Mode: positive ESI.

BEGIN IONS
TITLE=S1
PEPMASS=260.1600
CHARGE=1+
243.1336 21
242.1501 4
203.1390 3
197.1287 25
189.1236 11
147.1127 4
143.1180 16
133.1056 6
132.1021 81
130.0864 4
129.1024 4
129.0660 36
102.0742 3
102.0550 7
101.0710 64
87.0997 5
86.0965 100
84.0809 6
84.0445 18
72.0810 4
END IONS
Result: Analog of gamma-Glutamylleucine (CC(C)CC(NC(=O)CCC(N)C(=O)O)C(=O)O); mass difference -0.9840, +HN -O. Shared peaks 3, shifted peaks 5. That gives C11H21N3O4 ([M+H]+). The link is tentative. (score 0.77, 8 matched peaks). RT 0.9 min.
Assigned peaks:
  243.1336 C11H19N2O4+ (NH3 lost)
  242.1501 C11H20N3O3+ (H2O lost)
  197.1287 C10H17N2O2+ (CH5NO2 lost)
  132.1021 C6H14NO2+ (C5H8N2O2 lost)
  129.0660 C5H9N2O2+ (C6H13NO2 lost)
  102.0550 C4H8NO2+ (C7H14N2O2 lost)
  101.0710 C4H9N2O+ (C7H13NO3 lost)
  86.0965 C5H12N+ (C6H10N2O4 lost)
  84.0445 C4H6NO+ (C7H16N2O3 lost)

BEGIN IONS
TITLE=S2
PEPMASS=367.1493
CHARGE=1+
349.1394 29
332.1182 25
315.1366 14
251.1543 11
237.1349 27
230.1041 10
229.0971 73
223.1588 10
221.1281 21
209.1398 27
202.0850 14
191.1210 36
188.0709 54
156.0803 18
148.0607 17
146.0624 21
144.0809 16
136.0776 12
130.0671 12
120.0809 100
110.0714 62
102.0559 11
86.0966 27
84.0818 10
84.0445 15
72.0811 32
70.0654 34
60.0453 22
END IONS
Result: C17H23N2O7+; most likely C17H22N2O7 as [M+H]+. No structure assigned. Estimated probability 0.96. RT 1.0 min.
Ranked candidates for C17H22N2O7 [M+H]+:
  1-beta-D-Glucopyranosyl-L-tryptophan, NC(Cc1cn(C2OC(CO)C(O)C(O)C2O)c2ccccc12)C(=O)O 0.09
  Tryptophan 2-C-mannoside, NC(Cc1c(C2OC(CO)C(O)C(O)C2O)[nH]c2ccccc12)C(=O)O 0.06
  none of these 0.85
Assigned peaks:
  349.1394 C17H21N2O6+ (H2O lost)
  230.1041 C13H14N2O2+•
  229.0971 C13H13N2O2+ (C4H10O5 lost)
  221.1281 C12H17N2O2+ (C5H6O5 lost)
  202.0850 C12H12NO2+ (C5H11NO5 lost)
  188.0709 C11H10NO2+ (C6H13NO5 lost)
  156.0803 C11H10N+
  148.0607 C5H10NO4+
  144.0809 C10H10N+
  120.0809 C8H10N+
  102.0559 C4H8NO2+
  86.0966 C5H12N+
  84.0818 C5H10N+
  84.0445 C4H6NO+
  72.0811 C4H10N+
  70.0654 C4H8N+
  60.0453 C2H6NO+

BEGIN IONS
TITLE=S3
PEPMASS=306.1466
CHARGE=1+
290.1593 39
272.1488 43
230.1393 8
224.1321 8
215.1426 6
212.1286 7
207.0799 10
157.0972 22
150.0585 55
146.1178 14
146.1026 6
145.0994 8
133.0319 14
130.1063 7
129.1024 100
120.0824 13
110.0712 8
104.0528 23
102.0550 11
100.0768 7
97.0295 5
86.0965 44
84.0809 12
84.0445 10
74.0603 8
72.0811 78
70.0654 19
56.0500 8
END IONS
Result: C12H24N3O4S+; most likely C12H23N3O4S as [M+H]+. No structure assigned. Likely class: Carboxylic acids and derivatives. Estimated probability 0.94. RT 1.0 min.
Ranked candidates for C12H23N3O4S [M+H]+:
  Val-Gly-Met, CSCCC(NC(=O)CNC(=O)C(N)C(C)C)C(=O)O 0.23
  Gly-Val-Met, CSCCC(NC(=O)C(NC(=O)CN)C(C)C)C(=O)O 0.10
  none of these 0.67
Assigned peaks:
  230.1393 C11H20NO4+ (CH4N2S lost)
  224.1321 C9H22NO3S+ (C3H2N2O lost)
  212.1286 C11H18NO3+ (CH6N2OS lost)
  207.0799 C7H15N2O3S+ (C5H9NO lost)
  157.0972 C7H13N2O2+ (C5H11NO2S lost)
  150.0585 C5H12NO2S+ (C7H12N2O2 lost)
  146.1178 C7H16NO2+ (C5H8N2O2S lost)
  133.0319 C5H9O2S+ (C7H15N3O2 lost)
  129.1024 C6H13N2O+ (C6H11NO3S lost)
  110.0712 C5H8N3+ (C7H16O4S lost)
  104.0528 C4H10NS+
  102.0550 C4H8NO2+
  100.0768 C5H10NO+
  97.0295 C5H5O2+
  86.0965 C5H12N+
  84.0809 C5H10N+
  84.0445 C4H6NO+
  74.0603 C3H8NO+
  72.0811 C4H10N+
  70.0654 C4H8N+
  56.0500 C3H6N+

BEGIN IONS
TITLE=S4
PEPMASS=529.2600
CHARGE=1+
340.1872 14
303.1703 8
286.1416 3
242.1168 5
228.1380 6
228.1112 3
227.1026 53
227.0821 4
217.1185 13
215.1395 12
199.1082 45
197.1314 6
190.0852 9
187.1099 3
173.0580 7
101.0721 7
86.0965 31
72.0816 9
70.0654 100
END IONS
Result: C22H37N6O9+; most likely C22H36N6O9 as [M+H]+. No structure assigned. Likely class: Polypeptides. Estimated probability 0.98. RT 1.0 min.
Assigned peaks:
  340.1872 C16H26N3O5+ (C6H11N3O4 lost)
  303.1703 C17H23N2O3+
  242.1168 C15H16NO2+
  228.1380 C15H18NO+
  215.1395 C10H19N2O3+
  199.1082 C9H15N2O3+
  197.1314 C15H17+
  173.0580 C7H5N6+
  86.0965 C5H12N+
  72.0816 C4H10N+
  70.0654 C4H8N+

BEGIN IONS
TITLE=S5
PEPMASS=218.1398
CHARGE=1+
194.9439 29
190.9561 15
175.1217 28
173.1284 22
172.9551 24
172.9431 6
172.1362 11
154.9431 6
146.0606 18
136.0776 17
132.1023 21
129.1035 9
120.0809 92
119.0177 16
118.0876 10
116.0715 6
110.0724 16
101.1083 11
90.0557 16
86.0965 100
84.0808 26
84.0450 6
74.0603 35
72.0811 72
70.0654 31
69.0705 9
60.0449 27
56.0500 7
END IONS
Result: Ion formula C10H20NO4+; adduct and structure open. Likely class: Carboxylic acids and derivatives. Estimated probability 1.00. RT 1.1 min.
Assigned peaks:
  132.1023 C6H14NO2+ (C4H6O2 lost)
  120.0809 C8H10N+ (C2H10O4 lost)
  116.0715 C5H10NO2+ (C5H10O2 lost)
  90.0557 C3H8NO2+ (C7H12O2 lost)
  86.0965 C5H12N+ (C5H8O4 lost)
  84.0808 C5H10N+ (C5H10O4 lost)
  84.0450 C4H6NO+ (C6H14O3 lost)
  74.0603 C3H8NO+ (C7H12O3 lost)
  72.0811 C4H10N+ (C6H10O4 lost)
  70.0654 C4H8N+ (C6H12O4 lost)
  69.0705 C5H9+ (C5H11NO4 lost)
  60.0449 C2H6NO+ (C8H14O3 lost)
  56.0500 C3H6N+ (C7H14O4 lost)

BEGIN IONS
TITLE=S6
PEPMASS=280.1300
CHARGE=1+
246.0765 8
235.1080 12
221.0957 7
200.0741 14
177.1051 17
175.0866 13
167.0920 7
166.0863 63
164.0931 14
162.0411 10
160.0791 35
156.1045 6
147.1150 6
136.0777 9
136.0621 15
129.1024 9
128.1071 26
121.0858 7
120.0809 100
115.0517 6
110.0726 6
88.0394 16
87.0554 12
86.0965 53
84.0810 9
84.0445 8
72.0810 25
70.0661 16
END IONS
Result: C13H18N3O4+; most likely C13H17N3O4 as [M+H]+. No structure assigned. Estimated probability 1.00. RT 1.2 min.
Ranked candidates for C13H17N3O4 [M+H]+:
  Gly-Gly-Phe, NCC(=O)NCC(=O)NC(Cc1ccccc1)C(=O)O 0.24
  none of these 0.76
Assigned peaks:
  235.1080 C12H15N2O3+ (CH3NO lost)
  175.0866 C10H11N2O+ (C3H7NO3 lost)
  166.0863 C9H12NO2+ (C4H6N2O2 lost)
  129.1024 C6H13N2O+ (C7H5NO3 lost)
  128.1071 C7H14NO+ (C6H4N2O3 lost)
  120.0809 C8H10N+ (C5H8N2O4 lost)
  88.0394 C3H6NO2+ (C10H12N2O2 lost)
  87.0554 C3H7N2O+ (C10H11NO3 lost)
  86.0965 C5H12N+ (C8H6N2O4 lost)
  84.0810 C5H10N+ (C8H8N2O4 lost)
  84.0445 C4H6NO+ (C9H12N2O3 lost)
  72.0810 C4H10N+
  70.0661 C4H8N+

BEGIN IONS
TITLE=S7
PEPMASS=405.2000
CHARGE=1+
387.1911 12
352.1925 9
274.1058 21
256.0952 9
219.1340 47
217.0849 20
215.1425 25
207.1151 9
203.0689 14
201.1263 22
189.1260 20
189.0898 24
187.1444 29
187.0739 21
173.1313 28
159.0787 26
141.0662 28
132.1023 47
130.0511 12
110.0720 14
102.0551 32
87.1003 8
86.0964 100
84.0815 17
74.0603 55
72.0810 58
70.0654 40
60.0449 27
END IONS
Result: C16H29N4O8+; most likely C16H28N4O8 as [M+H]+. No structure assigned. Likely class: Polypeptides. Estimated probability 0.98. RT 1.2 min.
Assigned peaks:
  219.1340 C9H19N2O4+ (C7H10N2O4 lost)
  203.0689 C10H9N3O2+•
  189.1260 C11H15N3+•
  187.1444 C9H19N2O2+
  187.0739 C10H9N3O+•
  159.0787 C9H9N3+•
  141.0662 C6H9N2O2+
  132.1023 C6H14NO2+
  110.0720 C5H8N3+
  102.0551 C4H8NO2+
  86.0964 C5H12N+
  84.0815 C5H10N+
  74.0603 C3H8NO+
  72.0810 C4H10N+
  70.0654 C4H8N+
  60.0449 C2H6NO+

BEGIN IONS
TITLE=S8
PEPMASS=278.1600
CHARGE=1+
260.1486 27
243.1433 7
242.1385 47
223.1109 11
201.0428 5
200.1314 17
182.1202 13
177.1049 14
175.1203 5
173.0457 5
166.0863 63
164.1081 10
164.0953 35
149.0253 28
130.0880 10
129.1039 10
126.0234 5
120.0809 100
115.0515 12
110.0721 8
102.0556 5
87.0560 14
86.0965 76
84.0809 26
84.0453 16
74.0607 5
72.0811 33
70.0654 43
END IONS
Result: No confident match or formula. RT 1.2 min.

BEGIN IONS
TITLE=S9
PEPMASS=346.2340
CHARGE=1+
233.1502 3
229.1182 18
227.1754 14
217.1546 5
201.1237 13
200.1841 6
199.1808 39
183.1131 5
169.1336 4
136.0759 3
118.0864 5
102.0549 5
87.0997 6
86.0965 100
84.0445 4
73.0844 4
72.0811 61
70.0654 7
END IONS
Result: C16H32N3O5+; most likely C16H31N3O5 as [M+H]+. No structure assigned. Estimated probability 0.96. RT 1.3 min.
Assigned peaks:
  229.1182 C10H17N2O4+ (C6H15NO lost)
  227.1754 C12H23N2O2+ (C4H9NO3 lost)
  217.1546 C10H21N2O3+ (C6H11NO2 lost)
  201.1237 C9H17N2O3+ (C7H15NO2 lost)
  199.1808 C11H23N2O+ (C5H9NO4 lost)
  183.1131 C9H15N2O2+ (C7H17NO3 lost)
  118.0864 C5H12NO2+
  102.0549 C4H8NO2+
  86.0965 C5H12N+
  72.0811 C4H10N+
  70.0654 C4H8N+

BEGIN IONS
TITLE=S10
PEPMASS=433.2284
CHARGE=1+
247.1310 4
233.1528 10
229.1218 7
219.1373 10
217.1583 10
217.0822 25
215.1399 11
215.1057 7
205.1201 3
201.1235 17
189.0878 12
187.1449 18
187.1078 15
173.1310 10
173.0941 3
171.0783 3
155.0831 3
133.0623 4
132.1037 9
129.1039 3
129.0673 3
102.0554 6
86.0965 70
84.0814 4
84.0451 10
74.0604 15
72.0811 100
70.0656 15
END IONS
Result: C18H33N4O8+; most likely C18H32N4O8 as [M+H]+. No structure assigned. Likely class: Polypeptides. Estimated probability 0.90. RT 1.4 min.
Assigned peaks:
  233.1528 C15H21O2+
  229.1218 C15H17O2+
  219.1373 C14H19O2+
  217.1583 C15H21O+
  217.0822 C8H13N2O5+
  215.1399 C10H19N2O3+
  215.1057 C14H15O2+
  201.1235 C9H17N2O3+
  189.0878 C7H13N2O4+
  187.1449 C9H19N2O2+
  187.1078 C8H15N2O3+
  102.0554 C4H8NO2+
  86.0965 C5H12N+
  84.0451 C4H6NO+
  74.0604 C3H8NO+
  72.0811 C4H10N+
  70.0656 C4H8N+

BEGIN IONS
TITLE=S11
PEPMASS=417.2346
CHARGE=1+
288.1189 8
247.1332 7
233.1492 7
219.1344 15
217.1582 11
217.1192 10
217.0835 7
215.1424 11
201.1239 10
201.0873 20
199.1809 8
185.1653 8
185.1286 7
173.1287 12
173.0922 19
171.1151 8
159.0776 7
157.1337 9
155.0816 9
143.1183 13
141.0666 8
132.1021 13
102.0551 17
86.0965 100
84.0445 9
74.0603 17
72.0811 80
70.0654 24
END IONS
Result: C18H33N4O7+; most likely C18H32N4O7 as [M+H]+. No structure assigned. Estimated probability 0.91. RT 1.4 min.
Assigned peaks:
  288.1189 C11H18N3O6+ (C7H15NO lost)
  247.1332 C15H19O3+ (C3H14N4O4 lost)
  233.1492 C10H21N2O4+ (C8H12N2O3 lost)
  219.1344 C9H19N2O4+ (C9H14N2O3 lost)
  217.1582 C15H21O+
  217.1192 C9H17N2O4+
  215.1424 C15H19O+
  201.1239 C9H17N2O3+
  201.0873 C8H13N2O4+
  199.1809 C11H23N2O+
  185.1653 C10H21N2O+
  185.1286 C9H17N2O2+
  173.1287 C8H17N2O2+
  173.0922 C7H13N2O3+
  159.0776 C6H11N2O3+
  157.1337 C8H17N2O+
  155.0816 C7H11N2O2+
  143.1183 C7H15N2O+
  141.0666 C6H9N2O2+
  132.1021 C6H14NO2+
  102.0551 C4H8NO2+
  86.0965 C5H12N+
  84.0445 C4H6NO+
  74.0603 C3H8NO+
  72.0811 C4H10N+
  70.0654 C4H8N+

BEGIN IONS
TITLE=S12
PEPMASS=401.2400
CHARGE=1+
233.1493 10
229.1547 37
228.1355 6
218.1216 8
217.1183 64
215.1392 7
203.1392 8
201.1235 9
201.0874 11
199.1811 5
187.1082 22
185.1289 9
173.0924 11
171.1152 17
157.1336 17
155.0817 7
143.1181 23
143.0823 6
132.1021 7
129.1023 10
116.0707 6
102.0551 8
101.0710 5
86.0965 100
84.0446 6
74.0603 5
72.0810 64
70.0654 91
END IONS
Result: C18H33N4O6+; most likely C18H32N4O6 as [M+H]+. No structure assigned. Estimated probability 0.94. RT 1.5 min.
Assigned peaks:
  233.1493 C10H21N2O4+ (C8H12N2O2 lost)
  229.1547 C11H21N2O3+ (C7H12N2O3 lost)
  217.1183 C9H17N2O4+ (C9H16N2O2 lost)
  215.1392 C10H19N2O3+ (C8H14N2O3 lost)
  203.1392 C9H19N2O3+ (C9H14N2O3 lost)
  201.1235 C9H17N2O3+
  201.0874 C8H13N2O4+
  199.1811 C11H23N2O+
  187.1082 C8H15N2O3+
  185.1289 C9H17N2O2+
  173.0924 C7H13N2O3+
  157.1336 C8H17N2O+
  155.0817 C7H11N2O2+
  143.1181 C7H15N2O+
  143.0823 C6H11N2O2+
  132.1021 C6H14NO2+
  129.1023 C6H13N2O+
  116.0707 C5H10NO2+
  102.0551 C4H8NO2+
  101.0710 C4H9N2O+
  86.0965 C5H12N+
  84.0446 C4H6NO+
  74.0603 C3H8NO+
  72.0810 C4H10N+
  70.0654 C4H8N+

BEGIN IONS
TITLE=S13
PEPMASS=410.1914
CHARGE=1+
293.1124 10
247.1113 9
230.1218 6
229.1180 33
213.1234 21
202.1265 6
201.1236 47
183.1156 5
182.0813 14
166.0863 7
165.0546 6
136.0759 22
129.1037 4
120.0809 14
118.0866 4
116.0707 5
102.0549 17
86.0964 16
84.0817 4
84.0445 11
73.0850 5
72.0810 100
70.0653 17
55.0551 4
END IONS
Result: C19H28N3O7+; most likely C19H27N3O7 as [M+H]+. No structure assigned. Likely class: Polypeptides. Estimated probability 1.00. RT 1.6 min.
Ranked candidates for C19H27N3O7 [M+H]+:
  Val-Glu-Tyr, CC(C)C(N)C(=O)NC(CCC(=O)O)C(=O)NC(Cc1ccc(O)cc1)C(=O)O 0.48
  Glu-Val-Tyr, CC(C)C(NC(=O)C(N)CCC(=O)O)C(=O)NC(Cc1ccc(O)cc1)C(=O)O 0.08
  none of these 0.44
Assigned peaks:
  293.1124 C14H17N2O5+ (C5H11NO2 lost)
  247.1113 C18H15O+ (CH13N3O6 lost)
  229.1180 C10H17N2O4+ (C9H11NO3 lost)
  213.1234 C10H17N2O3+ (C9H11NO4 lost)
  201.1236 C9H17N2O3+
  182.0813 C9H12NO3+
  166.0863 C9H12NO2+
  165.0546 C9H9O3+
  136.0759 C8H10NO+
  120.0809 C8H10N+
  118.0866 C5H12NO2+
  116.0707 C5H10NO2+
  102.0549 C4H8NO2+
  86.0964 C5H12N+
  84.0445 C4H6NO+
  72.0810 C4H10N+
  70.0653 C4H8N+

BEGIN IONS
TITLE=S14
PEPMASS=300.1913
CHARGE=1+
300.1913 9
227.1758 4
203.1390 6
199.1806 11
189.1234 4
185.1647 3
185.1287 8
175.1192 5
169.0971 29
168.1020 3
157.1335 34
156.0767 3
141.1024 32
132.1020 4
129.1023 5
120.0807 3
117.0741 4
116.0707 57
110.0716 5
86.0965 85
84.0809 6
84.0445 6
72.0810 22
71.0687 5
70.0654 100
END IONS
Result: C14H26N3O4+; most likely C14H25N3O4 as [M+H]+. No structure assigned. Likely class: Carboxylic acids and derivatives. Estimated probability 0.98. RT 1.7 min.
Ranked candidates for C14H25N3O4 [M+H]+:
  Ala-Ile-Pro, CCC(C)C(NC(=O)C(C)N)C(=O)N1CCCC1C(=O)O 0.18
  Ile-Ala-Pro, CCC(C)C(N)C(=O)NC(C)C(=O)N1CCCC1C(=O)O 0.07
  Leu-Ala-Pro, CC(C)CC(N)C(=O)NC(C)C(=O)N1CCCC1C(=O)O 0.06
  none of these 0.69
Assigned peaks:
  300.1913 C14H26N3O4+ (precursor)
  227.1758 C12H23N2O2+ (C2H3NO2 lost)
  203.1390 C9H19N2O3+ (C5H7NO lost)
  199.1806 C11H23N2O+ (C3H3NO3 lost)
  185.1287 C9H17N2O2+ (C5H9NO2 lost)
  169.0971 C8H13N2O2+ (C6H13NO2 lost)
  157.1335 C8H17N2O+ (C6H9NO3 lost)
  141.1024 C7H13N2O+ (C7H13NO3 lost)
  129.1023 C6H13N2O+ (C8H13NO3 lost)
  116.0707 C5H10NO2+ (C9H16N2O2 lost)
  110.0716 C5H8N3+ (C9H18O4 lost)
  86.0965 C5H12N+
  84.0809 C5H10N+
  84.0445 C4H6NO+
  72.0810 C4H10N+
  70.0654 C4H8N+

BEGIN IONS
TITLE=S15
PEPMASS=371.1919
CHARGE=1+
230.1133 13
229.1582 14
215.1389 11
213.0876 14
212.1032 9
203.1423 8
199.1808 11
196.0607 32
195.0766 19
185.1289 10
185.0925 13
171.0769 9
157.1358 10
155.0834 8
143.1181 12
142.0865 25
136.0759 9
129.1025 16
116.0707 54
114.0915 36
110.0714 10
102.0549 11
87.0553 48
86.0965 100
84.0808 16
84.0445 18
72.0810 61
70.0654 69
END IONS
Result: C16H27N4O6+; most likely C16H26N4O6 as [M+H]+. No structure assigned. Estimated probability 1.00. RT 1.7 min.
Assigned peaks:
  230.1133 C9H16N3O4+ (C7H11NO2 lost)
  229.1582 C14H19N3+•
  215.1389 C10H19N2O3+ (C6H8N2O3 lost)
  213.0876 C9H13N2O4+ (C7H14N2O2 lost)
  212.1032 C9H14N3O3+ (C7H13NO3 lost)
  203.1423 C14H19O+ (C2H8N4O5 lost)
  199.1808 C11H23N2O+ (C5H4N2O5 lost)
  196.0607 C9H10NO4+ (C7H17N3O2 lost)
  195.0766 C9H11N2O3+ (C7H16N2O3 lost)
  185.1289 C9H17N2O2+ (C7H10N2O4 lost)
  185.0925 C8H13N2O3+ (C8H14N2O3 lost)
  171.0769 C7H11N2O3+
  143.1181 C7H15N2O+
  142.0865 C7H12NO2+
  136.0759 C8H10NO+
  129.1025 C6H13N2O+
  116.0707 C5H10NO2+
  114.0915 C6H12NO+
  110.0714 C5H8N3+
  102.0549 C4H8NO2+
  87.0553 C3H7N2O+
  86.0965 C5H12N+
  84.0808 C5H10N+
  84.0445 C4H6NO+
  72.0810 C4H10N+
  70.0654 C4H8N+

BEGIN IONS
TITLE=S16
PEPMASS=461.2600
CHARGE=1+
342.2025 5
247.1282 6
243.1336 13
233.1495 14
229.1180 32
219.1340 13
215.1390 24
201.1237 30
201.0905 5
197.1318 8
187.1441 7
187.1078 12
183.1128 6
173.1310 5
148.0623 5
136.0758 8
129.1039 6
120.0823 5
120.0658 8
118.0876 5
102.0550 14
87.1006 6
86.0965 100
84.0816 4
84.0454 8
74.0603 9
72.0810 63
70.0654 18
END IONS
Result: C20H37N4O8+; most likely C20H36N4O8 as [M+H]+. No structure assigned. Estimated probability 0.93. RT 1.7 min.
Assigned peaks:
  342.2025 C16H28N3O5+ (C4H9NO3 lost)
  247.1282 C10H19N2O5+
  243.1336 C11H19N2O4+
  233.1495 C10H21N2O4+
  229.1180 C10H17N2O4+
  219.1340 C9H19N2O4+
  215.1390 C10H19N2O3+
  201.1237 C9H17N2O3+
  201.0905 C13H13O2+
  197.1318 C15H17+
  187.1441 C9H19N2O2+
  187.1078 C8H15N2O3+
  183.1128 C9H15N2O2+
  136.0758 C8H10NO+
  120.0658 C4H10NO3+
  102.0550 C4H8NO2+
  86.0965 C5H12N+
  84.0816 C5H10N+
  84.0454 C4H6NO+
  74.0603 C3H8NO+
  72.0810 C4H10N+
  70.0654 C4H8N+

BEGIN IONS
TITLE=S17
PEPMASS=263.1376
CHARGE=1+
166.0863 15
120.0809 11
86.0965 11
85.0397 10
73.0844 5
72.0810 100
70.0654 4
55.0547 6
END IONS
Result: Ion formula C14H19N2O3+; adduct and structure open. Likely class: Carboxylic acids and derivatives. Estimated probability 0.99. RT 1.9 min.
Ranked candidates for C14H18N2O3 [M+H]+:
  Prolylyphenylalanine, O=C(O)C(Cc1ccccc1)NC(=O)C1CCCN1 0.22
  none of these 0.78
Assigned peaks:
  166.0863 C9H12NO2+ (C5H7NO lost)
  120.0809 C8H10N+ (C6H9NO3 lost)
  86.0965 C5H12N+ (C9H7NO3 lost)
  85.0397 C3H5N2O+ (C11H14O2 lost)
  72.0810 C4H10N+ (C10H9NO3 lost)
  55.0547 C4H7+

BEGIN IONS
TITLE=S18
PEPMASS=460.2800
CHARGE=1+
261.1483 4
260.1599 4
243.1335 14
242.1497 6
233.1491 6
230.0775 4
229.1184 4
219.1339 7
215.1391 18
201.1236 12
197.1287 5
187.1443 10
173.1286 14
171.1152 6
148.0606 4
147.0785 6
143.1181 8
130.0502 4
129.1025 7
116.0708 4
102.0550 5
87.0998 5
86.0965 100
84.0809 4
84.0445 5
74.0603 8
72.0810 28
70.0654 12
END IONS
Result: C20H38N5O7+; most likely C20H37N5O7 as [M+H]+. No structure assigned. Estimated probability 0.96. RT 1.9 min.
Assigned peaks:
  260.1599 C11H22N3O4+
  243.1335 C11H19N2O4+
  242.1497 C11H20N3O3+
  233.1491 C10H21N2O4+
  230.0775 C8H12N3O5+
  219.1339 C9H19N2O4+
  215.1391 C10H19N2O3+
  201.1236 C9H17N2O3+
  197.1287 C10H17N2O2+
  187.1443 C9H19N2O2+
  173.1286 C8H17N2O2+
  143.1181 C7H15N2O+
  129.1025 C6H13N2O+
  102.0550 C4H8NO2+
  86.0965 C5H12N+
  84.0445 C4H6NO+
  74.0603 C3H8NO+
  72.0810 C4H10N+
  70.0654 C4H8N+

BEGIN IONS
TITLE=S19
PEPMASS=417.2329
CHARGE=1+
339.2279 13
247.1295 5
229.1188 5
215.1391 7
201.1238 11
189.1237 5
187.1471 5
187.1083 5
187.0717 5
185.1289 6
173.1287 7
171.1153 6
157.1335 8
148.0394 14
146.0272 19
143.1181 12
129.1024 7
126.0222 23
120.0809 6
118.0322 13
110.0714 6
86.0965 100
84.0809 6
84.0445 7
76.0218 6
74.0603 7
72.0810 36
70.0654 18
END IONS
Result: C18H33N4O7+; most likely C18H32N4O7 as [M+H]+. No structure assigned. Estimated probability 0.92. RT 2.1 min.
Assigned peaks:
  247.1295 C10H19N2O5+ (C8H14N2O2 lost)
  229.1188 C10H17N2O4+ (C8H16N2O3 lost)
  215.1391 C10H19N2O3+
  201.1238 C9H17N2O3+
  189.1237 C8H17N2O3+
  187.1471 C14H19+
  187.1083 C8H15N2O3+
  187.0717 C7H11N2O4+
  185.1289 C9H17N2O2+
  173.1287 C8H17N2O2+
  157.1335 C8H17N2O+
  148.0394 C8H6NO2+
  143.1181 C7H15N2O+
  129.1024 C6H13N2O+
  120.0809 C8H10N+
  110.0714 C5H8N3+
  86.0965 C5H12N+
  84.0809 C5H10N+
  84.0445 C4H6NO+
  74.0603 C3H8NO+
  72.0810 C4H10N+
  70.0654 C4H8N+

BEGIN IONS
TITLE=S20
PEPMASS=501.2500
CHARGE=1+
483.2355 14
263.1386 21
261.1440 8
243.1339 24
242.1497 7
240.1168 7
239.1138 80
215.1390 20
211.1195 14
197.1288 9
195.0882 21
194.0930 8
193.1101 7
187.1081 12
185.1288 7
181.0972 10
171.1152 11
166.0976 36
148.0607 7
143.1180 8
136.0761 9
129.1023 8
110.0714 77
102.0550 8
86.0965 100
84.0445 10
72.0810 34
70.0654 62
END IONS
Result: C24H33N6O6+; most likely C24H32N6O6 as [M+H]+. No structure assigned. Likely class: Polypeptides. Estimated probability 0.97. RT 2.2 min.
Ranked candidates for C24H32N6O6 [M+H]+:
  CC(O)C(NC(=O)C(N)Cc1cnc[nH]1)C(=O)N1CCCC1C(=O)NC(Cc1ccccc1)C(=O)O (in silico) 0.06
  CC(O)C(N)C(=O)NC(Cc1cnc[nH]1)C(=O)N1CCCC1C(=O)NC(Cc1ccccc1)C(=O)O (in silico) 0.05
  none of these 0.89
Assigned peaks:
  483.2355 C24H31N6O5+ (H2O lost)
  263.1386 C14H19N2O3+
  261.1440 C11H21N2O5+
  242.1497 C11H20N3O3+
  239.1138 C10H15N4O3+
  215.1390 C10H19N2O3+
  211.1195 C9H15N4O2+
  197.1288 C10H17N2O2+
  195.0882 C8H11N4O2+
  194.0930 C9H12N3O2+
  187.1081 C8H15N2O3+
  185.1288 C9H17N2O2+
  181.0972 C9H13N2O2+
  166.0976 C8H12N3O+
  148.0607 C5H10NO4+
  143.1180 C7H15N2O+
  136.0761 C8H10NO+
  129.1023 C6H13N2O+
  110.0714 C5H8N3+
  102.0550 C4H8NO2+
  86.0965 C5H12N+
  84.0445 C4H6NO+
  72.0810 C4H10N+
  70.0654 C4H8N+

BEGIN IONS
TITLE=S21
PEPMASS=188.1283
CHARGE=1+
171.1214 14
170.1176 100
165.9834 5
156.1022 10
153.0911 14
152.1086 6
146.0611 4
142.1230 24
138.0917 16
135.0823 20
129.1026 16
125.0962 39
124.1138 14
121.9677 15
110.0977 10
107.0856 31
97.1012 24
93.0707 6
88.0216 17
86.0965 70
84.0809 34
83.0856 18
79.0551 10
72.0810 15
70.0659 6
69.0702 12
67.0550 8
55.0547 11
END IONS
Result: C9H18NO3+; most likely C9H17NO3 as [M+H]+. No structure assigned. Estimated probability 0.92. RT 2.2 min.
Ranked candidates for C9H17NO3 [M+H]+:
  9-amino-9-oxononanoic acid, NC(=O)CCCCCCCC(=O)O 0.24
  8-amino-7-oxononanoic acid, CC(N)C(=O)CCCCCC(=O)O 0.15
  none of these 0.61
Assigned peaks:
  170.1176 C9H16NO2+ (H2O lost)
  156.1022 C8H14NO2+ (CH4O lost)
  153.0911 C9H13O2+ (H2O + NH3 lost)
  142.1230 C8H16NO+ (CH2O2 lost)
  138.0917 C8H12NO+ (CH6O2 lost)
  125.0962 C8H13O+ (CH5NO2 lost)
  107.0856 C8H11+ (CH7NO3 lost)
  97.1012 C7H13+ (C2H5NO3 lost)
  93.0707 C7H9+ (C2H9NO3 lost)
  86.0965 C5H12N+ (C4H6O3 lost)
  84.0809 C5H10N+ (C4H8O3 lost)
  83.0856 C6H11+ (C3H7NO3 lost)
  79.0551 C6H7+ (C3H11NO3 lost)
  72.0810 C4H10N+ (C5H8O3 lost)
  70.0659 C4H8N+ (C5H10O3 lost)
  69.0702 C5H9+ (C4H9NO3 lost)
  67.0550 C5H7+ (C4H11NO3 lost)
  55.0547 C4H7+ (C5H11NO3 lost)

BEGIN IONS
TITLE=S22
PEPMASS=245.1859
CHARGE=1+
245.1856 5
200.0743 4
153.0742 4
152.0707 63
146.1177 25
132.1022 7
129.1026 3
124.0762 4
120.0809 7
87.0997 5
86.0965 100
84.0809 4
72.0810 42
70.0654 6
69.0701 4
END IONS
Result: C12H25N2O3+; most likely C12H24N2O3 as [M+H]+. No structure assigned. Likely class: Carboxylic acids and derivatives. Estimated probability 0.94. RT 2.3 min.
Assigned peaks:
  245.1856 C12H25N2O3+ (precursor)
  146.1177 C7H16NO2+ (C5H9NO lost)
  132.1022 C6H14NO2+ (C6H11NO lost)
  120.0809 C8H10N+ (C4H15NO3 lost)
  86.0965 C5H12N+ (C7H13NO3 lost)
  72.0810 C4H10N+ (C8H15NO3 lost)
  70.0654 C4H8N+ (C8H17NO3 lost)
  69.0701 C5H9+ (C7H16N2O3 lost)

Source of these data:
Sample origin: Mus musculus
Instrument: Q Exactive
Treatment: intermittent hypoxia and hypercapnia
Medium: high-fat diet
Method: RPLC positive mode Q Exactive
Material: feces
Time: age 13.5 weeks
Genotype: Ldlr knockout
Health: obstructive sleep apnea model
Data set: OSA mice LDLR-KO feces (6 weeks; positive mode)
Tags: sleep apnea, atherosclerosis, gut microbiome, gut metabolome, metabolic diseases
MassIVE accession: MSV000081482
